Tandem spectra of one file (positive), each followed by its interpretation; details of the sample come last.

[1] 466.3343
75.0265 <97> [C3H7S+] 81.0701 <6> [C6H9+] 92.0528 <27> [C3H10NS+] 107.0854 <8> [C8H11+] 135.1168 <7> [C10H15+] 161.1328 <7> [C12H17+] 174.0951 <9> [C8H16NOS+] 215.1794 <13> [C16H23+] 321.2577 <14> [C24H33+ loss of C3H15NO3S] 339.2687 <17> [C24H35O+ loss of C3H13NO2S] 382.3118 <6> [C26H40NO+ loss of CH8O2S] 430.3136 <100> [C27H44NOS+ loss of 2 H2O] 431.3159 <13> 448.3231 <14> [C27H46NO2S+ loss of H2O]
Annotation: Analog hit: Met-HDCA | CSCCC(NC(=O)CCC(C)C1CCC2C3CC(O)C4CC(O)CCC4(C)C3CCC12C)C(=O)O | [M+H]+ | delta -58.0055 | -C2H2O2. That gives C27H47NO3S ([M+H]+). Treat the relationship as a lead only. Retention 6.0 min.

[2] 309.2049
57.0704 <34> 67.0546 <13> [C5H7+] 81.0701 <41> [C6H9+] 85.0648 <73> [C5H9O+] 95.0856 <27> [C7H11+] 107.0853 <25> [C8H11+] 109.1012 <15> [C8H13+] 137.0960 <31> [C9H13O+ loss of C9H16O3] 153.0906 <11> 163.1113 <14> [C11H15O+ loss of C7H14O3] 193.1227 <86> [C12H17O2+ loss of C6H12O2] 291.1948 <100> [C18H27O3+ loss of H2O] 292.1983 <10> 309.2039 <65> [C18H29O4+ precursor]
Annotation: Level 3: related to FA 18:3;O, with +O -H2 (+13.9793 Da). Likely C18H28O4, observed as [M+H]+. Treat the relationship as a lead only. Retention 5.5 min.

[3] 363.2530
57.0703 <15> 105.0700 <16> [C8H9+] 133.1012 <26> [C10H13+] 147.1167 <17> [C11H15+] 159.1167 <40> [C12H15+] 161.1328 <16> [C12H17+] 173.1324 <14> [C13H17+ loss of C9H18O4] 253.1952 <46> 271.2048 <28> 281.2266 <22> 299.2361 <17> [C21H31O+ loss of CH2O2 + H2O] 309.2206 <17> [C22H29O+ loss of 3 H2O] 327.2315 <100> [C22H31O2+ loss of 2 H2O] 345.2428 <63> [C22H33O3+ loss of H2O]
Annotation: Level 3: related to the [M+H-H2O]+ ion of aphidicolin, CC1(CO)C(O)CCC2(C)C1CCC1CC3CC12CCC3(O)CO, with +C2H2O (+42.0106 Da). That gives C22H35O4+. The formula is firmer than the structure. Retention 4.2 min.

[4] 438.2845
95.0856 <3> 197.1324 <5> [C15H17+] 303.2074 <4> 311.1987 <4> 321.2214 <10> [C23H29O+ loss of CH11NO5] 331.2049 <20> 339.2320 <5> [C23H31O2+ loss of CH9NO4] 349.2167 <30> [C24H29O2+ loss of H11NO4] 367.2269 <48> [C24H31O3+ loss of H9NO3] 368.2280 <4> 385.2375 <100> [C24H33O4+ loss of 2 H2O + NH3] 386.2391 <19> 403.2485 <29> [C24H35O5+ loss of H2O + NH3] 421.2588 <30> [C24H37O6+ loss of NH3]
Annotation: Ion C24H40NO6+, likely [M+NH4]+ of C24H36O6; structure open. Class: Steroids and steroid derivatives. Retention 4.2 min.

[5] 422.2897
67.0544 <8> [C5H7+] 85.0654 <6> [C5H9O+] 95.0856 <13> [C7H11+] 119.0862 <7> [C9H11+] 125.0962 <8> [C8H13O+] 127.9101 <6> 173.1315 <6> [C13H17+] 225.1642 <6> [C17H21+ loss of C7H19NO5] 333.2205 <28> [C24H29O+ loss of H11NO4] 340.2390 <8> 351.2326 <48> [C24H31O2+ loss of H9NO3] 369.2433 <41> [C24H33O3+ loss of 2 H2O + NH3] 387.2532 <100> [C24H35O4+ loss of H2O + NH3] 388.2613 <9>
Annotation: Ion formula C24H40NO5+; adduct and structure open. Class: Steroids and steroid derivatives. Retention 5.1 min.

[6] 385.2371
81.0704 <7> [C6H9+] 93.0701 <6> [C7H9+] 95.0856 <8> [C7H11+] 97.0648 <6> [C6H9O+] 107.0856 <9> [C8H11+] 109.1012 <6> [C8H13+] 113.0967 <7> [C7H13O+] 147.1170 <6> [C11H15+] 195.1152 <7> 201.1277 <8> [C14H17O+ loss of C10H16O3] 232.9280 <7> 362.1680 <7> 367.2275 <22> [C24H31O3+ loss of H2O] 385.2367 <100> [C24H33O4+ precursor]
Annotation: Best ion formula, uncertain: C24H33O4+. Retention 4.9 min.

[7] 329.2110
86.0964 <17> 121.1011 <23> [C9H13+] 124.0757 <14> 135.1166 <17> [C10H15+ loss of C11H14O3] 145.1015 <25> [C11H13+ loss of C10H16O3] 147.1165 <39> [C11H15+ loss of C10H14O3] 159.1168 <29> [C12H15+ loss of C9H14O3] 233.1171 <32> [C14H17O3+ loss of C7H12] 253.1946 <76> [C19H25+ loss of C2H4O3] 254.2026 <100> [C19H26+•] 255.2088 <17> 283.2057 <16> [C20H27O+ loss of CH2O2] 311.2000 <16> [C21H27O2+ loss of H2O] 329.2109 <75> [C21H29O3+ precursor]
Annotation: Precursor ion composition C21H29O3+; no structure assigned. Retention 3.6 min.

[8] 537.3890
70.0655 <9> [C4H8N+] 72.0814 <8> [C4H10N+] 84.0808 <100> [C5H10N+] 86.0962 <5> [C5H12N+] 116.0702 <6> [C5H10NO2+] 129.1024 <50> [C6H13N2O+] 130.0862 <41> [C6H12NO2+] 140.0688 <6> 147.1133 <29> [C6H15N2O2+] 294.1448 <5> 311.0703 <5> 501.3658 <19> 521.1216 <5> 537.3910 <47> [C30H53N2O6+ precursor]
Annotation: Ion C30H53N2O6+, likely [M+H]+ of C30H52N2O6; structure open. Class: Steroids and steroid derivatives. Retention 3.7 min.
Candidates for C30H52N2O6 [M+H]+, with the chance of each: Lys-bMCA, CC(CCC(=O)NC(CCCCN)C(=O)O)C1CCC2C3C(O)C(O)C4CC(O)CCC4(C)C3CCC12C (in silico): 0.07; Lys-CA, CC(CCC(=O)NC(CCCCN)C(=O)O)C1CCC2C3C(O)CC4CC(O)CCC4(C)C3CC(O)C12C: 0.05; other: 0.88

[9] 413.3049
81.0700 <7> [C6H9+] 95.0854 <10> [C7H11+] 97.1012 <11> [C7H13+] 105.0700 <7> [C8H9+] 107.0855 <9> [C8H11+] 109.1012 <7> [C8H13+] 121.1011 <7> [C9H13+] 145.1013 <13> [C11H13+] 159.1169 <13> [C12H15+] 253.1941 <13> [C19H25+ loss of C8H16O3] 269.1888 <7> 395.2947 <48> [C27H39O2+ loss of H2O] 396.2985 <9> 413.3053 <100> [C27H41O3+ precursor]
Annotation: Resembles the [M+H]+ spectrum of 3-hydroxy-5-cholestenoic acid (CC(CCCC(C)C1CCC2C3CC=C4CC(O)CCC4(C)C3CCC12C)C(=O)O, m/z 417.3363); the precursor differs by -H4. Likely C27H40O3, observed as [M+H]+. Treat the relationship as a lead only. Retention 5.0 min.

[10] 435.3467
81.0702 <36> [C6H9+] 95.0858 <35> [C7H11+] 107.0856 <28> [C8H11+] 109.1012 <34> [C8H13+] 127.1120 <25> [C8H15O+] 135.1173 <24> [C10H15+] 145.1012 <32> [C11H13+] 159.1173 <26> [C12H15+] 171.1174 <24> [C13H15+] 253.1950 <34> 255.2106 <23> 381.3165 <86> [C27H41O+ loss of 3 H2O] 399.3266 <100> [C27H43O2+ loss of 2 H2O] 417.3353 <24> [C27H45O3+ loss of H2O]
Annotation: Ion formula C27H47O4+; adduct and structure open. Class: Steroids and steroid derivatives. Retention 4.5 min.

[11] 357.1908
67.0546 <47> [C5H7+] 71.0494 <26> [C4H7O+] 81.0699 <30> [C6H9+] 95.0490 <37> [C6H7O+] 109.0648 <49> [C7H9O+] 111.0440 <30> [C6H7O2+] 113.0597 <100> [C6H9O2+] 121.1012 <13> [C9H13+] 135.1169 <11> [C10H15+] 163.1118 <42> [C11H15O+ loss of C7H14O6] 181.1223 <40> [C11H17O2+ loss of C7H12O5] 189.1118 <26> [C9H17O4+ loss of C9H12O3] 191.1064 <37> [C12H15O2+ loss of C6H14O5] 227.1279 <37> [C12H19O4+ loss of C6H10O3]
Annotation: Ion C18H29O7+, likely [M+H]+ of C18H28O7; structure open. Retention 3.8 min.

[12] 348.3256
58.0656 <17> [C3H8N+] 67.0546 <3> [C5H7+] 71.0859 <3> [C5H11+] 81.0701 <3> [C6H9+] 91.0543 <46> [C7H7+] 109.1013 <5> [C8H13+] 149.1326 <4> [C11H17+ loss of C12H25NO] 155.1063 <4> 173.1172 <26> 195.1376 <6> 252.8595 <3> 256.2626 <24> [C16H34NO+ loss of C7H8] 277.2157 <12> 348.3263 <100> [C23H42NO+ precursor]
Annotation: Ion formula C23H42NO+; adduct and structure open. Class: Benzene and substituted derivatives. Retention 5.1 min.

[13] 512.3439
70.0655 <65> [C4H8N+] 72.0810 <4> [C4H10N+] 84.0809 <5> [C5H10N+] 86.0965 <54> [C5H12N+] 124.9940 <4> 140.0680 <5> 143.1180 <15> [C7H15N2O+] 171.1134 <4> [C8H15N2O2+] 183.1495 <6> [C10H19N2O+] 229.1547 <100> [C11H21N2O3+] 230.1601 <5> 282.2778 <4> 328.3468 <4>
Annotation: Ion C25H46N5O6+, likely [M+H]+ of C25H45N5O6; structure open. Retention 3.7 min.

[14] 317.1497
152.0708 <9> [C8H10NO2+ loss of C9H11NO2] 229.1336 <100> [C14H17N2O+ loss of C3H4O3] 230.1372 <10> 243.1497 <6> [C15H19N2O+ loss of C2H2O3] 255.1499 <10> [C16H19N2O+ loss of CH2O3] 257.1280 <46> [C15H17N2O2+ loss of C2H4O2] 258.1317 <4> 271.1438 <39> [C16H19N2O2+ loss of CH2O2] 285.1235 <7> [C16H17N2O3+ loss of CH4O] 289.1539 <49> [C16H21N2O3+ loss of CO] 290.1574 <8> 299.1379 <27> [C17H19N2O3+ loss of H2O] 299.2352 <13> 317.1500 <7> [C17H21N2O4+ precursor]
Annotation: Ion C17H21N2O4+, likely [M+H]+ of C17H20N2O4; structure open. Class: Tetrapyrroles and derivatives. Retention 3.8 min.
Candidates for C17H20N2O4 [M+H]+, with the chance of each: CCC1=C(C)C(=O)NC1=Cc1[nH]c(C=O)c(CCC(=O)O)c1C (in silico): 0.11; CCC1=C(C)C(=Cc2[nH]c(C=O)c(CCC(=O)O)c2C)NC1=O (in silico): 0.05; other: 0.84

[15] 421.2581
95.0856 <12> [C7H11+] 197.1327 <30> [C15H17+] 223.1484 <11> [C17H19+ loss of C7H18O6] 243.1375 <13> [C16H19O2+ loss of C8H18O4] 245.1541 <10> [C16H21O2+ loss of C8H16O4] 303.2099 <25> [C23H27+ loss of CH10O6] 321.2208 <36> [C23H29O+ loss of CH8O5] 331.2052 <23> [C24H27O+ loss of H10O5] 339.2327 <16> [C23H31O2+ loss of CH6O4] 349.2157 <46> [C24H29O2+ loss of H8O4] 367.2271 <53> [C24H31O3+ loss of 3 H2O] 385.2375 <100> [C24H33O4+ loss of 2 H2O] 386.2401 <15> 403.2480 <20> [C24H35O5+ loss of H2O]
Annotation: Ion formula C24H37O6+; adduct and structure open. Retention 4.2 min.

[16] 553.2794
455.3129 <74> [C27H44NaO4+ loss of H2O4S] 456.3160 <10> 473.3237 <100> [C27H46NaO5+ loss of SO3] 474.3264 <14>
Annotation: Ion C27H46NaO8S+, likely [M+Na]+ of C27H46O8S; structure open. Class: Steroids and steroid derivatives. Retention 4.4 min.

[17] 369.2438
81.0702 <12> [C6H9+] 145.1011 <11> [C11H13+] 157.1015 <12> [C12H13+] 195.1172 <19> [C15H15+ loss of C9H18O3] 197.1325 <11> [C15H17+ loss of C9H16O3] 209.1327 <20> [C16H17+ loss of C8H16O3] 223.1485 <13> [C17H19+ loss of C7H14O3] 305.2263 <21> [C23H29+ loss of CH2O2 + H2O] 309.1838 <42> [C21H25O2+ loss of C3H8O] 323.2365 <11> [C23H31O+ loss of CH2O2] 333.2211 <24> [C24H29O+ loss of 2 H2O] 351.2321 <100> [C24H31O2+ loss of H2O] 352.2341 <11> 369.2425 <99> [C24H33O3+ precursor]
Annotation: Best ion formula, uncertain: C24H33O3+. May be an in-source fragment. Retention 3.8 min.

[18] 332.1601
138.0545 <2> [C7H8NO2+ loss of C10H14N2O2] 149.0597 <2> [C9H9O2+ loss of C8H13N3O2] 215.1788 <2> 216.1054 <1> 230.0921 <1> [C12H12N3O2+ loss of C5H10O2] 244.0713 <2> [C12H10N3O3+ loss of C5H12O] 251.1788 <1> 286.1538 <2> [C16H20N3O2+ loss of CH2O2] 288.1708 <3> [C16H22N3O2+ loss of CO2] 297.1844 <2> 314.1492 <10> [C17H20N3O3+ loss of H2O] 315.1516 <1> 315.1946 <2> 332.1601 <100> [C17H22N3O4+ precursor]
Annotation: Ion formula C17H22N3O4+; adduct and structure open. Retention 3.5 min.

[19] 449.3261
81.0700 <23> [C6H9+] 95.0856 <32> [C7H11+] 107.0854 <22> [C8H11+] 109.1012 <22> [C8H13+] 135.0805 <47> 145.1011 <19> [C11H13+] 159.1167 <23> [C12H15+] 161.0961 <24> 161.1321 <20> [C12H17+] 175.1119 <74> [C12H15O+] 189.1271 <29> [C13H17O+] 199.1479 <20> [C15H19+] 395.2939 <43> [C27H39O2+ loss of 3 H2O] 413.3050 <100> [C27H41O3+ loss of 2 H2O]
Annotation: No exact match. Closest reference: cholic acid, CC(CCC(=O)O)C1CCC2C3C(O)CC4CC(O)CCC4(C)C3CC(O)C12C ([M+H-H2O]+ 391.2843), shifted by +58.0419 (+C3H6O). That gives C27H45O5+. The link is tentative. Retention 5.4 min.

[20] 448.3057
97.0649 <47> [C6H9O+] 119.0857 <9> [C9H11+] 137.0457 <11> 147.1172 <11> [C11H15+] 159.1168 <16> [C12H15+] 163.1118 <13> [C11H15O+] 175.1117 <10> [C12H15O+] 177.1275 <30> [C12H17O+] 335.2368 <48> [C24H31O+ loss of C2H11NO4] 353.2479 <100> [C24H33O2+ loss of C2H9NO3] 354.2515 <13> 371.2587 <86> [C24H35O3+ loss of C2H7NO2] 372.2628 <11> 389.2690 <58> [C24H37O4+ loss of C2H5NO]
Annotation: Ion C26H42NO5+, likely [M+NH4]+ of C26H38O5; structure open. Retention 4.8 min.

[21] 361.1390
204.0630 <62> 227.1169 <8> [C14H15N2O+ loss of C4H6O5] 245.1169 <84> [C15H17O3+ loss of C3H4N2O3] 246.1200 <20> 255.1129 <42> [C15H15N2O2+ loss of C3H6O4] 273.1230 <100> [C15H17N2O3+ loss of C3H4O3] 283.1066 <35> [C16H15N2O3+ loss of C2H6O3] 301.1172 <56> [C16H17N2O4+ loss of C2H4O2] 315.1332 <9> [C17H19N2O4+ loss of CH2O2] 325.1107 <61> 326.1140 <28> 333.1440 <24> [C17H21N2O5+ loss of CO] 343.1306 <9> 361.1384 <34> [C18H21N2O6+ precursor]
Annotation: Best ion formula, uncertain: C18H21N2O6+. Retention 3.4 min.

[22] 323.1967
108.0808 <72> [C7H10N+] 138.0914 <8> [C8H12NO+ loss of C9H15NO3] 150.0921 <5> [C9H12NO+ loss of C8H15NO3] 156.1017 <9> [C8H14NO2+ loss of C9H13NO2] 166.0865 <22> [C9H12NO2+ loss of C8H15NO2] 168.1020 <100> [C9H14NO2+ loss of C8H13NO2] 169.1050 <6> 180.1019 <64> [C10H14NO2+ loss of C7H13NO2] 245.1644 <8> [C15H21N2O+ loss of C2H6O3] 305.1860 <16> [C17H25N2O3+ loss of H2O]
Annotation: Best ion formula, uncertain: C17H27N2O4+. Retention 3.4 min.

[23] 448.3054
76.0396 <39> [C2H6NO2+] 81.0700 <16> [C6H9+] 107.0855 <18> [C8H11+] 145.1010 <15> [C11H13+] 158.0809 <24> [C7H12NO3+] 159.1167 <25> [C12H15+] 199.1487 <19> [C15H19+] 209.1325 <40> [C16H17+] 213.1641 <31> [C16H21+] 227.1428 <28> [C16H19O+] 253.1958 <15> [C19H25+ loss of C7H17NO5] 319.2419 <51> [C24H31+ loss of C2H11NO5] 337.2523 <87> [C24H33O+ loss of C2H9NO4] 412.2845 <100> [C26H38NO3+ loss of 2 H2O]
Annotation: Ion formula C26H42NO5+; adduct and structure open. Class: Steroids and steroid derivatives. Retention 4.0 min.

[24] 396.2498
86.0963 <2> [C5H12N+] 87.0439 <5> [C4H7O2+] 95.0601 <5> [C5H7N2+] 110.0713 <34> [C5H8N3+] 112.0867 <5> [C5H10N3+] 120.0805 <2> [C8H10N+] 156.0767 <20> [C6H10N3O2+] 262.0743 <2> 279.1412 <7> 280.0859 <7> 297.1523 <8> 350.2444 <23> [C19H32N3O3+ loss of CH2O2] 351.2366 <2> 396.2493 <100> [C20H34N3O5+ precursor]
Annotation: Ion C20H34N3O5+, likely [M+H]+ of C20H33N3O5; structure open. Class: Carboxylic acids and derivatives. Retention 3.4 min.
Candidates for C20H33N3O5 [M+H]+, with the chance of each: O=C(O)CCCCCCCCCCCCC(=O)NC(Cc1cnc[nH]1)C(=O)O (in silico): 0.18; CCCCCCCCCCOC(=O)CCC(=O)NC(Cc1cnc[nH]1)C(=O)O (in silico): 0.04; other: 0.78

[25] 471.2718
57.0703 <6> [C4H9+] 71.0858 <11> [C5H11+] 81.0698 <4> [C6H9+] 83.0855 <4> [C6H11+] 85.1012 <4> 95.0854 <12> [C7H11+] 155.0102 <6> [C3H8O5P+] 299.2574 <100> [C18H35O3+ loss of C3H9O6P] 300.2619 <11>
Annotation: Lipid LPG 15:0 (C21H43O9P, [M+H]+); chains and positions are not fixed. Retention 5.9 min.

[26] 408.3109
95.0853 <23> [C7H11+] 145.1011 <27> [C11H13+] 159.1169 <37> [C12H15+] 213.1633 <18> [C16H21+ loss of C8H21NO4] 325.2520 <19> [C23H33O+ loss of CH9NO3] 335.2357 <20> 353.2471 <45> 354.2507 <37> 355.2632 <81> [C24H35O2+ loss of 2 H2O + NH3] 371.2591 <39> 372.2552 <27> 373.2739 <27> [C24H37O3+ loss of H2O + NH3] 390.3068 <29> 408.3113 <100> [C24H42NO4+ precursor]
Annotation: Ion formula C24H42NO4+; adduct and structure open. Class: Steroids and steroid derivatives. Retention 4.1 min.
Candidates for C24H38O4 [M+NH4]+, with the chance of each: Apocholic acid, CC(CCC(=O)O)C1CCC2=C3CCC4CC(O)CCC4(C)C3CC(O)C21C: 0.22; 7alpha-hydroxy-3-oxo-5beta-cholan-24-oate, CC(CCC(=O)O)C1CCC2C3C(O)CC4CC(=O)CCC4(C)C3CCC12C: 0.16; other: 0.62

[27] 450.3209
60.0448 <81> 61.0400 <16> 133.1014 <4> 159.1172 <5> [C12H15+] 213.1636 <8> [C16H21+] 227.1797 <4> 285.2210 <4> 319.2417 <9> [C24H31+ loss of C2H13NO5] 337.2521 <45> [C24H33O+ loss of C2H11NO4] 338.2561 <5> 355.2632 <100> [C24H35O2+ loss of C2H9NO3] 356.2668 <12> 373.2737 <34> [C24H37O3+ loss of C2H7NO2] 374.2777 <4>
Annotation: Best ion formula, uncertain: C26H44NO5+. Class: Steroids and steroid derivatives. Retention 5.8 min.

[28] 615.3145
86.0965 <8> [C5H12N+] 148.0731 <27> [C7H11NNaO+] 190.0843 <28> [C9H13NNaO2+] 202.0836 <100> [C10H13NNaO2+] 307.1398 <7> [C14H19N4O4+] 313.1516 <20> 315.1679 <10> [C16H24N2NaO3+] 325.1517 <26> 365.1461 <10> 366.1567 <37> [C22H21N3NaO+] 367.1579 <11> 490.2274 <20> 491.2387 <23> 615.3167 <64> [C33H44N4NaO6+ precursor]
Annotation: Ion C33H44N4NaO6+, likely [M+Na]+ of C33H44N4O6; structure open. Class: Tetrapyrroles and derivatives. Retention 3.9 min.
Candidates for C33H44N4O6 [M+Na]+, with the chance of each: Urobilinogen, CCC1=C(C)C(Cc2[nH]c(Cc3[nH]c(CC4NC(=O)C(C)=C4CC)c(C)c3CCC(=O)O)c(CCC(=O)O)c2C)NC1=O: 0.60; CCC1=C(C)C(Cc2[nH]c(Cc3[nH]c(CC4NC(=O)C(CC)=C4C)c(C)c3CCC(=O)O)c(CCC(=O)O)c2C)NC1=O: 0.08; other: 0.32

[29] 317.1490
94.0321 <4> 152.0706 <6> [C8H10NO2+ loss of C9H11NO2] 229.1335 <100> [C14H17N2O+ loss of C3H4O3] 230.1362 <5> 243.1475 <4> 255.1488 <13> [C16H19N2O+ loss of CH2O3] 257.1289 <42> [C15H17N2O2+ loss of C2H4O2] 258.1316 <5> 271.1440 <36> [C16H19N2O2+ loss of CH2O2] 272.1463 <3> 289.1542 <46> [C16H21N2O3+ loss of CO] 299.1380 <39> [C17H19N2O3+ loss of H2O] 299.2352 <3> 317.1485 <12> [C17H21N2O4+ precursor]
Annotation: Ion C17H21N2O4+, likely [M+H]+ of C17H20N2O4; structure open. Class: Tetrapyrroles and derivatives. Retention 4.3 min.
Candidates for C17H20N2O4 [M+H]+, with the chance of each: CCC1=C(C)C(=O)NC1=Cc1[nH]c(C=O)c(CCC(=O)O)c1C (in silico): 0.11; CCC1=C(C)C(=Cc2[nH]c(C=O)c(CCC(=O)O)c2C)NC1=O (in silico): 0.05; other: 0.84

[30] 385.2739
81.0699 <12> [C6H9+] 93.0701 <8> [C7H9+] 101.0598 <10> [C5H9O2+] 107.0850 <6> [C8H11+] 121.1014 <11> [C9H13+] 147.1173 <8> [C11H15+] 159.1170 <9> [C12H15+] 171.1176 <7> [C13H15+] 173.1324 <8> [C13H17+] 232.9271 <12> 266.2011 <8> 367.2632 <68> [C25H35O2+ loss of H2O] 368.2641 <13> 385.2751 <100> [C25H37O3+ precursor]
Annotation: Ion formula C25H37O3+; adduct and structure open. Class: Steroids and steroid derivatives. Retention 5.0 min.

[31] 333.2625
67.0546 <34> [C5H7+] 69.0701 <18> [C5H9+] 81.0700 <70> [C6H9+] 95.0855 <55> [C7H11+] 109.1010 <28> [C8H13+] 121.1010 <15> [C9H13+] 123.1169 <24> [C9H15+] 133.1009 <15> [C10H13+] 135.1167 <18> [C10H15+ loss of C8H22O5] 149.0596 <24> 149.1324 <14> [C11H17+ loss of C7H20O5] 261.2211 <14> [C18H29O+ loss of H8O4] 279.2311 <100> [C18H31O2+ loss of 3 H2O] 315.1958 <13>
Annotation: Ion C18H37O5+, likely [M+H]+ of C18H36O5; structure open. Class: Fatty Acyls. Retention 4.6 min.
Candidates for C18H36O5 [M+H]+, with the chance of each: CCCCCC(O)C(O)CC(O)CCCCCCCCC(=O)O (in silico): 0.05; 9,10,13-trihydroxystearic acid, CCCCCC(O)CCC(O)C(O)CCCCCCCC(=O)O: 0.04; 9,12,13-trihydroxyoctadecanoic acid, CCCCCC(O)C(O)CCC(O)CCCCCCCC(=O)O (in silico): 0.03; other: 0.88

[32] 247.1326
124.0870 <25> 161.0961 <8> [C11H13O+ loss of C4H6O2] 163.0392 <5> [C9H7O3+ loss of C6H12] 177.0548 <5> [C10H9O3+ loss of C5H10] 181.0499 <9> 205.0860 <100> [C12H13O3+ loss of C3H6] 206.0895 <9> 219.1012 <7> [C13H15O3+ loss of C2H4] 247.1331 <38> [C15H19O3+ precursor]
Annotation: Ion formula C15H19O3+; adduct and structure open. Retention 3.9 min.

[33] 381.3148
81.0700 <16> [C6H9+] 95.0855 <16> [C7H11+] 107.0857 <13> [C8H11+] 109.1014 <22> [C8H13+] 119.0859 <8> [C9H11+] 145.1014 <15> [C11H13+] 147.1170 <15> [C11H15+] 159.1171 <20> [C12H15+] 161.1327 <8> [C12H17+] 227.1799 <13> [C17H23+ loss of C10H18O] 253.1957 <12> [C19H25+ loss of C8H16O] 255.2100 <15> [C19H27+ loss of C8H14O] 363.3054 <13> [C27H39+ loss of H2O] 381.3151 <100> [C27H41O+ precursor]
Annotation: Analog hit: 24-oxocholesterol (LMST01010133) | CC(C)C(=O)CCC(C)C1CCC2C3CC=C4CC(O)CCC4(C)C3CCC12C | [M+H-H2O]+ | delta -2.0157 | -H2. That gives C27H41O+. Treat the relationship as a lead only. Retention 4.5 min.

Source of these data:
Organism or sample type: Mus musculus
MS platform: Q Exactive
Preparation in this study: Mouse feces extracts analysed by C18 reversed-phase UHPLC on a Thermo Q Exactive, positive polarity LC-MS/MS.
Run details: genotype: Fpr1 knockout; material: feces; medium: high-fat diet
Dataset: SEED - Fpr1
